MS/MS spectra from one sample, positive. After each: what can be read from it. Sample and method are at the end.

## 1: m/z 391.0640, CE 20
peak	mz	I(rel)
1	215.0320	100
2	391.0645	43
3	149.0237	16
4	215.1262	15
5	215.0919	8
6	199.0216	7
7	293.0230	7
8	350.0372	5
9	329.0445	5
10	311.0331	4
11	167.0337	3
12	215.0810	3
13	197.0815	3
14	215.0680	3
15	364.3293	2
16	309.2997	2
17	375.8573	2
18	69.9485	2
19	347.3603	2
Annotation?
C16H16NaO10+; most likely C16H16O10 as [M+Na]+. No structure assigned. Confidence 0.97.
Peaks: m/z 149.0237 C8H5O3+ | m/z 199.0216 C6H8NaO6+ (C10H8O4 lost) | m/z 215.0320 C10H8NaO4+ (C6H8O6 lost) | m/z 391.0645 precursor

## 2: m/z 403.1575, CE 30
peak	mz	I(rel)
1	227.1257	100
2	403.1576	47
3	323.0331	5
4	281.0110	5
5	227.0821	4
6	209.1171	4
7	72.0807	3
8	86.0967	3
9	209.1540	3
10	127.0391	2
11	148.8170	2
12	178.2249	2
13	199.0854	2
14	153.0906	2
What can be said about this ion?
C16H28NaO10+; most likely C16H28O10 as [M+Na]+. No structure assigned. Confidence 0.93.
Peaks: m/z 227.1257 C10H20NaO4+ (C6H8O6 lost) | m/z 403.1576 precursor

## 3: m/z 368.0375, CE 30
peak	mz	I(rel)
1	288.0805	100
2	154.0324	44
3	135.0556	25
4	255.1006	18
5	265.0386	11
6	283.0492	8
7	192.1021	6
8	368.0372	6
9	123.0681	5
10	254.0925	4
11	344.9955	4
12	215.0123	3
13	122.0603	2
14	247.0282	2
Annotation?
C14H14N3O5S2+; most likely C14H13N3O5S2 as [M+H]+. No structure assigned. Confidence 0.92.
Possible structures for C14H13N3O5S2 [M+H]+ (probability): Cc1c(CSc2nc3ccc(OS(=O)(=O)O)cc3[nH]2)[nH]ccc1=O (in silico), p=0.11 | not listed, p=0.89
Peaks: m/z 135.0556 C7H7N2O+ | m/z 154.0324 C7H8NOS+ | m/z 192.1021 C11H14NO2+ (C3N2O3S2 lost) | m/z 254.0925 C14H12N3O2+ (H2O3S2 lost) | m/z 255.1006 C14H13N3O2+• | m/z 288.0805 C14H14N3O2S+ (SO3 lost) | m/z 368.0372 precursor

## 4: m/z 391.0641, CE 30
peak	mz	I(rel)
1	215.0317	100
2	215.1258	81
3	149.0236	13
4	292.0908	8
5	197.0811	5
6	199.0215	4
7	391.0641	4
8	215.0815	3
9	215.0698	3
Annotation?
C16H16NaO10+; most likely C16H16O10 as [M+Na]+. No structure assigned. Confidence 0.97.
Peaks: m/z 149.0236 C8H5O3+ | m/z 197.0811 C10H13O4+ (C6H3NaO6 lost) | m/z 199.0215 C6H8NaO6+ (C10H8O4 lost) | m/z 215.0317 C10H8NaO4+ (C6H8O6 lost) | m/z 391.0641 precursor

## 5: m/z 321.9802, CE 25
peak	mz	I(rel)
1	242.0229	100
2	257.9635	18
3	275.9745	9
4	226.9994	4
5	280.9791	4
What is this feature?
Formula C8H7N3O7S2 ([M+H]+), rings plus double bonds: 7. No structure assigned.
Peaks: m/z 242.0229 C8H8N3O4S+ (SO3 lost) | m/z 257.9635 C7H4N3O4S2+ (CH2O2 + H2O lost) | m/z 275.9745 C7H6N3O5S2+ (CH2O2 lost)

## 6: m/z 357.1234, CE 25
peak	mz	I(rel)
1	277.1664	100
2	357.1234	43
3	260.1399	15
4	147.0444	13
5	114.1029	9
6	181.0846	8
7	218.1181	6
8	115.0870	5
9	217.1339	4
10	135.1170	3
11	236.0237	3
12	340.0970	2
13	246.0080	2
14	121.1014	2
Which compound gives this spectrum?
C14H21N4O5S+; most likely C14H20N4O5S as [M+H]+. No structure assigned. Class: Cinnamic acids and derivatives. Confidence 0.99.
Possible structures for C14H20N4O5S [M+H]+ (probability): N=C(N)NCCCCNC(=O)C=Cc1ccc(OS(=O)(=O)O)cc1 (in silico), p=0.15 | not listed, p=0.85
Peaks: m/z 114.1029 C5H12N3+ | m/z 115.0870 C5H11N2O+ | m/z 147.0444 C9H7O2+ | m/z 218.1181 C13H16NO2+ (CH5N3O3S lost) | m/z 260.1399 C14H18N3O2+ (H3NO3S lost) | m/z 277.1664 C14H21N4O2+ (SO3 lost) | m/z 357.1234 precursor

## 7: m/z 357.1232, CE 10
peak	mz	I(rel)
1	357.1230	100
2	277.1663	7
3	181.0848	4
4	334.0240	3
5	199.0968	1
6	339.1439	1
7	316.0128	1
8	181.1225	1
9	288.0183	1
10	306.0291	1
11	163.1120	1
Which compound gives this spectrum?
Cc1nc2c(cc1C(=O)N=C(N)N)CCCCC2COS(=O)(=O)O or a close isomer (C14H20N4O5S, [M+H]+). Confidence 0.90.
Possible structures for C14H20N4O5S [M+H]+ (probability): Cc1nc2c(cc1C(=O)N=C(N)N)CCCCC2COS(=O)(=O)O, p=0.22 | N=C(N)NCCCCNC(=O)C=Cc1ccc(OS(=O)(=O)O)cc1 (in silico), p=0.04 | not listed, p=0.74
Peaks: m/z 163.1120 C11H15O+ (C3H6N4O4S lost) | m/z 181.0848 C8H11N3O2+• | m/z 181.1225 C11H17O2+ (C3H4N4O3S lost) | m/z 199.0968 C10H15O4+ (C4H6N4OS lost) | m/z 277.1663 C14H21N4O2+ (SO3 lost) | m/z 357.1230 precursor

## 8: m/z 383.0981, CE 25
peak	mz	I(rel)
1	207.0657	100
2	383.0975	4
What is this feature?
Formula only (level 4): C17H18O10, [M+H]+.
Peaks: m/z 207.0657 C11H11O4+ (C6H8O6 lost) | m/z 383.0975 precursor

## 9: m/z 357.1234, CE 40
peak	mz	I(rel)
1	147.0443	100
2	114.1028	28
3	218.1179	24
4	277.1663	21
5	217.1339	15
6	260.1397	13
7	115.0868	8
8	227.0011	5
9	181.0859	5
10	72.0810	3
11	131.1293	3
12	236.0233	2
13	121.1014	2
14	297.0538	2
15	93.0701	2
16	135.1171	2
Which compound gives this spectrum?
C14H21N4O5S+; most likely C14H20N4O5S as [M+H]+. No structure assigned. Class: Cinnamic acids and derivatives. Confidence 0.98.
Possible structures for C14H20N4O5S [M+H]+ (probability): N=C(N)NCCCCNC(=O)C=Cc1ccc(OS(=O)(=O)O)cc1 (in silico), p=0.15 | not listed, p=0.85
Peaks: m/z 114.1028 C5H12N3+ | m/z 115.0868 C5H11N2O+ | m/z 147.0443 C9H7O2+ | m/z 181.0859 C10H13O3+ (C4H8N4O2S lost) | m/z 217.1339 C13H17N2O+ (CH4N2O4S lost) | m/z 218.1179 C13H16NO2+ (CH5N3O3S lost) | m/z 227.0011 C9H7O5S+ (C5H14N4 lost) | m/z 260.1397 C14H18N3O2+ (H3NO3S lost) | m/z 277.1663 C14H21N4O2+ (SO3 lost)

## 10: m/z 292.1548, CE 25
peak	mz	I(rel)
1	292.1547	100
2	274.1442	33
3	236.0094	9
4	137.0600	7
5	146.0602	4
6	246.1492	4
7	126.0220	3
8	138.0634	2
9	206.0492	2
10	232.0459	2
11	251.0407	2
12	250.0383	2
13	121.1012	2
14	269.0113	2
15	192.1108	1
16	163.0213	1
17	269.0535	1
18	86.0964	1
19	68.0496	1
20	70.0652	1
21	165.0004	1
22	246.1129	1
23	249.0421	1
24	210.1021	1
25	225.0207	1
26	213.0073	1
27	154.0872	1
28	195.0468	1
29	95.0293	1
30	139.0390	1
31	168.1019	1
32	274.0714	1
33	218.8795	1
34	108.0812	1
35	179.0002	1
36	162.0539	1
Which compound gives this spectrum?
Ion formula C16H22NO4+; adduct and structure open. Confidence 0.95.
Peaks: m/z 121.1012 C9H13+ (C7H9NO4 lost) | m/z 137.0600 C8H9O2+ (C8H13NO2 lost) | m/z 146.0602 C9H8NO+ (C7H14O3 lost) | m/z 246.1492 C15H20NO2+ (CH2O2 lost) | m/z 274.1442 C16H20NO3+ (H2O lost) | m/z 292.1547 precursor

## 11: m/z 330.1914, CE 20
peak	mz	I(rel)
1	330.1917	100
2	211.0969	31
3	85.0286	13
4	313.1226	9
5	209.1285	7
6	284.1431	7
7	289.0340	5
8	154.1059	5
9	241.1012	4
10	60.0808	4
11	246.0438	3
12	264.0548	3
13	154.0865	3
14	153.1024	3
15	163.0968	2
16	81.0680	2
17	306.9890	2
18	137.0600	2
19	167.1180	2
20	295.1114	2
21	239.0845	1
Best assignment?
Level 3: CAR 9:2;O2 | C16H27NO6 | [M+H]+.
Peaks: m/z 60.0808 C3H10N+ | m/z 85.0286 C4H5O2+ | m/z 137.0600 C8H9O2+ (C8H19NO4 lost) | m/z 154.0865 C8H12NO2+ (C8H16O4 lost) | m/z 163.0968 C7H15O4+ (C9H13NO2 lost) | m/z 211.0969 C11H15O4+ (C5H13NO2 lost) | m/z 330.1917 precursor

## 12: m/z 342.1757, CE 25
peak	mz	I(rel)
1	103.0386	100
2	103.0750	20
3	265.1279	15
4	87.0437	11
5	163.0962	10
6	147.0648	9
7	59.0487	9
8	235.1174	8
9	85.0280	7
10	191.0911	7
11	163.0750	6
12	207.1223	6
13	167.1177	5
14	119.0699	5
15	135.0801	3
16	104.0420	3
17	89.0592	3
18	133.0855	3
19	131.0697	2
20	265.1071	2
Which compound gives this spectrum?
C13H28NO9+; most likely C13H24O9 as [M+NH4]+. No structure assigned. Class: Carboxylic acids and derivatives. Confidence 0.96.
Possible structures for C13H24O9 [M+NH4]+ (probability): COC(=O)COCCOCCOCCOCCOCC(=O)O, p=0.16 | not listed, p=0.84
Peaks: m/z 59.0487 C3H7O+ | m/z 85.0280 C4H5O2+ | m/z 87.0437 C4H7O2+ | m/z 103.0386 C4H7O3+ | m/z 103.0750 C5H11O2+ | m/z 119.0699 C5H11O3+ | m/z 147.0648 C6H11O4+ (C7H17NO5 lost) | m/z 163.0750 C10H11O2+ (C3H17NO7 lost) | m/z 163.0962 C7H15O4+ (C6H13NO5 lost) | m/z 191.0911 C8H15O5+ (C5H13NO4 lost) | m/z 207.1223 C9H19O5+ (C4H9NO4 lost) | m/z 235.1174 C10H19O6+ (C3H9NO3 lost) | m/z 265.1279 C11H21O7+ (C2H7NO2 lost)

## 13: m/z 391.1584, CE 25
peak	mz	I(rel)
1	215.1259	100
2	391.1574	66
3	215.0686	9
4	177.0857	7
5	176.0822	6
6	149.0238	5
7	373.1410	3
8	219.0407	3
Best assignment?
C15H28NaO10+; most likely C15H28O10 as [M+Na]+. No structure assigned. Class: Organooxygen compounds. Confidence 0.91.
Peaks: m/z 149.0238 C8H5O3+ | m/z 215.1259 C9H20NaO4+ (C6H8O6 lost) | m/z 391.1574 precursor

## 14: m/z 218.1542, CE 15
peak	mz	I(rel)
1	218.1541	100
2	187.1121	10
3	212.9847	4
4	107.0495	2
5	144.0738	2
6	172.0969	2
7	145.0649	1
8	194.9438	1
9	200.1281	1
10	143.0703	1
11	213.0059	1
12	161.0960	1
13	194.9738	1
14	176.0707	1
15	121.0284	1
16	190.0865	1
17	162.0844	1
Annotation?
Ion formula C14H20NO+; adduct and structure open. Confidence 0.93.
Peaks: m/z 107.0495 C7H7O+ (C7H13N lost) | m/z 145.0649 C10H9O+ (C4H11N lost) | m/z 161.0960 C11H13O+ (C3H7N lost) | m/z 187.1121 C13H15O+ (CH5N lost) | m/z 218.1541 precursor

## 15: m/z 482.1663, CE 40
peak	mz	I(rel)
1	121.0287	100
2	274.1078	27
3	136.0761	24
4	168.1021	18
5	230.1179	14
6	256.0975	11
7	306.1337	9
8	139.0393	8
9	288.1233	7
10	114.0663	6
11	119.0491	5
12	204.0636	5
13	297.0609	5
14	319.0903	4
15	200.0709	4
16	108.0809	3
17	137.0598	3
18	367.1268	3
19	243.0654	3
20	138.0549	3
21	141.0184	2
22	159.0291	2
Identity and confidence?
The ion is best explained as C22H28NO11+.
Peaks: m/z 119.0491 C8H7O+ | m/z 121.0287 C7H5O2+ | m/z 139.0393 C7H7O3+ | m/z 168.1021 C9H14NO2+ | m/z 230.1179 C14H16NO2+ | m/z 256.0975 C15H14NO3+ | m/z 274.1078 C15H16NO4+ | m/z 288.1233 C16H18NO4+ (C6H10O7 lost) | m/z 297.0609 C13H13O8+ (C9H15NO3 lost) | m/z 306.1337 C16H20NO5+ (C6H8O6 lost)

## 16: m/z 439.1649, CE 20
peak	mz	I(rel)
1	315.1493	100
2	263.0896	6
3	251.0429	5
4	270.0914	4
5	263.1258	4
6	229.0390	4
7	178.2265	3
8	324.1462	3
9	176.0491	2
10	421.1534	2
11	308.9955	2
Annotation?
Formula C20H19FN8O3 ([M+H]+), rings plus double bonds: 15. No structure assigned.
Peaks: m/z 263.0896 C10H11N6O3+ (C10H9FN2 lost)

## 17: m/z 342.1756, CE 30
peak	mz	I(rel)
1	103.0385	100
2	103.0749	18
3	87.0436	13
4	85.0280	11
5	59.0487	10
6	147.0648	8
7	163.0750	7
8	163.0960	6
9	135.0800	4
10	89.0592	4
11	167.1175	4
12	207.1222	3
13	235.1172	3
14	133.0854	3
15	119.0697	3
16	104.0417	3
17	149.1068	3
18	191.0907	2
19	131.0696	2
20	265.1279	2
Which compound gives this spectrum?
C13H28NO9+; most likely C13H24O9 as [M+NH4]+. No structure assigned. Confidence 0.96.
Possible structures for C13H24O9 [M+NH4]+ (probability): COC(=O)COCCOCCOCCOCCOCC(=O)O, p=0.16 | not listed, p=0.84
Peaks: m/z 59.0487 C3H7O+ | m/z 85.0280 C4H5O2+ | m/z 87.0436 C4H7O2+ | m/z 103.0385 C4H7O3+ | m/z 103.0749 C5H11O2+ | m/z 135.0800 C9H11O+ | m/z 147.0648 C6H11O4+ (C7H17NO5 lost) | m/z 163.0750 C10H11O2+ (C3H17NO7 lost) | m/z 163.0960 C7H15O4+ (C6H13NO5 lost)

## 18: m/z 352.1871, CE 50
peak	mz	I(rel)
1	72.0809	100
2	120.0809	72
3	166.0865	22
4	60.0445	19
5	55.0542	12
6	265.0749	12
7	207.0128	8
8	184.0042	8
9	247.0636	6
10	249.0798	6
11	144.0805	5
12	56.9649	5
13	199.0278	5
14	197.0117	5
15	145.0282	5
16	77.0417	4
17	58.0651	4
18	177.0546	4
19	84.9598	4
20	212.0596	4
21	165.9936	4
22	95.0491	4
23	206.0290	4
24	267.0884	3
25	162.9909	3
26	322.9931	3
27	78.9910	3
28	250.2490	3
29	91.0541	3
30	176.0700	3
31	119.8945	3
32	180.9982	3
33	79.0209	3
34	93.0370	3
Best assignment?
C17H26N3O5+; most likely C17H25N3O5 as [M+H]+. No structure assigned. Confidence 0.91.
Possible structures for C17H25N3O5 [M+H]+ (probability): Val-Ser-Phe, CC(C)C(N)C(=O)NC(CO)C(=O)NC(Cc1ccccc1)C(=O)O, p=0.32 | Val-Phe-Ser, CC(C)C(N)C(=O)NC(Cc1ccccc1)C(=O)NC(CO)C(=O)O, p=0.09 | Phe-Ser-Val, CC(C)C(NC(=O)C(CO)NC(=O)C(N)Cc1ccccc1)C(=O)O, p=0.04 | Ser-Val-Phe, CC(C)C(NC(=O)C(N)CO)C(=O)NC(Cc1ccccc1)C(=O)O, p=0.04 | not listed, p=0.51
Peaks: m/z 55.0542 C4H7+ | m/z 58.0651 C3H8N+ | m/z 60.0445 C2H6NO+ | m/z 72.0809 C4H10N+ | m/z 120.0809 C8H10N+ | m/z 144.0805 C10H10N+ | m/z 145.0282 C9H5O2+ | m/z 166.0865 C9H12NO2+ (C8H14N2O3 lost) | m/z 177.0546 C10H9O3+ (C7H17N3O2 lost)

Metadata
Species named by the depositors: Homo sapiens
Project: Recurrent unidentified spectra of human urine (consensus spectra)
